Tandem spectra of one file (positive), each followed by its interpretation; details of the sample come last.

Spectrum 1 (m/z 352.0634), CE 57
56.050  0.09 [C3H6N+], 58.995  0.18 [C2H3S+], 74.006  0.14 [C2H4NS+], 76.022  0.20 [C2H6NS+], 84.044  0.67 [C4H6NO+],
86.990  0.05 [C3H3OS+], 105.001  0.06 [C3H5O2S+], 105.978  0.05, 109.076  0.04 [C6H9N2+], 122.027  1.00 [C3H8NO2S+],
130.050  0.17 [C5H8NO3+], 153.065  0.06 [C7H9N2O2+], 177.999  0.14 [C5H8NO2S2+], 185.038  0.13 [C7H9N2O2S+], 195.026  0.52 [C5H11N2O2S2+],
199.071  0.08 [C8H11N2O4+], 223.021  0.95 [C6H11N2O3S2+], 231.044  0.53 [C8H11N2O4S+], 289.031  0.11 [C10H13N2O4S2+ (loss of CH5NO2)], 335.035  0.06,
352.064  0.54 [precursor]
Assignment: The ion is C11H18N3O6S2+. Likely class: Carboxylic acids and derivatives. (p = 0.99). Elutes at 9.1 min.
Chance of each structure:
- 0.19 NC(CCC(=O)NC(CSSCC(N)C(=O)O)C(=O)O)C(=O)O as [M+H-H2O]+
- 0.08 NC(CCC(=O)NC1CSSCC(C(=O)O)NC1=O)C(=O)O as [M+H]+
- 0.73 other

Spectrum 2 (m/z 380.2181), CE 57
55.055  0.16 [C4H7+], 72.081  0.64 [C4H10N+], 91.054  0.57 [C7H7+], 119.049  0.09 [C8H7O+], 136.076  1.00 [C8H10NO+],
235.144  0.62 [C13H19N2O2+], 263.139  0.34 [C14H19N2O3+], 281.150  0.23 [C14H21N2O4+ (loss of C5H9NO)]
Assignment: Ion C19H30N3O5+, likely [M+H]+ of C19H29N3O5; structure open. (p = 0.99). Elutes at 6.8 min.
Chance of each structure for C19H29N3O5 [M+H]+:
- 0.43 Tyr-Val-Val, CC(C)C(NC(=O)C(NC(=O)C(N)Cc1ccc(O)cc1)C(C)C)C(=O)O
- 0.57 other

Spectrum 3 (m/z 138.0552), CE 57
65.039  0.08 [C5H5+ (loss of C2H3NO2)], 92.050  0.07 [C6H6N+ (loss of CH2O2)], 94.065  0.15 [C6H8N+ (loss of CO2)], 96.045  0.04 [C5H6NO+ (loss of C2H2O)], 98.106  0.03,
109.052  0.10 [C6H7NO+•], 110.060  0.28 [C6H8NO+ (loss of CO)], 138.055  1.00 [precursor]
Assignment: The ion is C7H8NO2+. Likely class: Pyridines and derivatives. (p = 1.00). Elutes at 7.4 min.

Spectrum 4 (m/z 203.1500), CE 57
50.912  0.08, 70.065  1.00 [C4H8N+], 71.060  0.34 [C3H7N2+], 88.087  0.23 [C3H10N3+], 104.901  0.10,
109.848  0.09, 116.071  0.23 [C5H10NO2+ (loss of C3H9N3)], 143.069  0.11, 158.129  0.15 [C7H16N3O+ (loss of CH3NO)], 175.094  0.21,
186.075  0.13, 203.150  0.80 [precursor]
Assignment: Ion C8H19N4O2+, likely [M+H]+ of C8H18N4O2; structure open. Likely class: Carboxylic acids and derivatives. (p = 0.88). Elutes at 8.9 min.
Chance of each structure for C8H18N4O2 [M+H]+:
- 0.25 Symmetric dimethylarginine, CN=C(NC)NCCCC(N)C(=O)O
- 0.06 C[N+](C)=C(N)NCCCC(N)C(=O)[O-]
- 0.69 other

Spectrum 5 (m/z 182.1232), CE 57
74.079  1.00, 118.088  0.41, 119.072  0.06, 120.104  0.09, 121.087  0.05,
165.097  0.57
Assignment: No confident match or formula. Elutes at 8.9 min.

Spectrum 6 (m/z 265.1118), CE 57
81.045  0.16 [C4H5N2+], 113.029  0.06, 122.071  1.00 [C6H8N3+], 144.048  0.27 [C6H10NOS+]
Assignment: The ion is C12H17N4OS+. Likely class: Diazines. (p = 1.00). Elutes at 6.8 min.

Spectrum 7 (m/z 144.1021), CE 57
60.081  0.31 [C3H10N+ (loss of C4H4O2)], 64.927  0.64, 82.065  0.39 [C5H8N+ (loss of C2H6O2)], 86.060  0.45 [C4H8NO+ (loss of C3H6O)], 87.044  1.00 [C4H7O2+ (loss of C3H7N)],
100.075  0.33 [C5H10NO+ (loss of C2H4O)], 101.865  0.26, 123.965  0.45
Assignment: The ion is C7H14NO2+. (p = 0.97). Elutes at 7.7 min.

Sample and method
Organism listed for the study: Eggerthella lenta
Acquired on: Thermo Q Exactive HF hybrid Orbitrap
Run details: time point: TP4; material: Bacterial culture supernatant; chromatography: HILIC; ACQUITY UPLC BEH Amide (150 x 2.1mm,1.7um); arg group: HR; sample: HR_c_TP4i_1
Data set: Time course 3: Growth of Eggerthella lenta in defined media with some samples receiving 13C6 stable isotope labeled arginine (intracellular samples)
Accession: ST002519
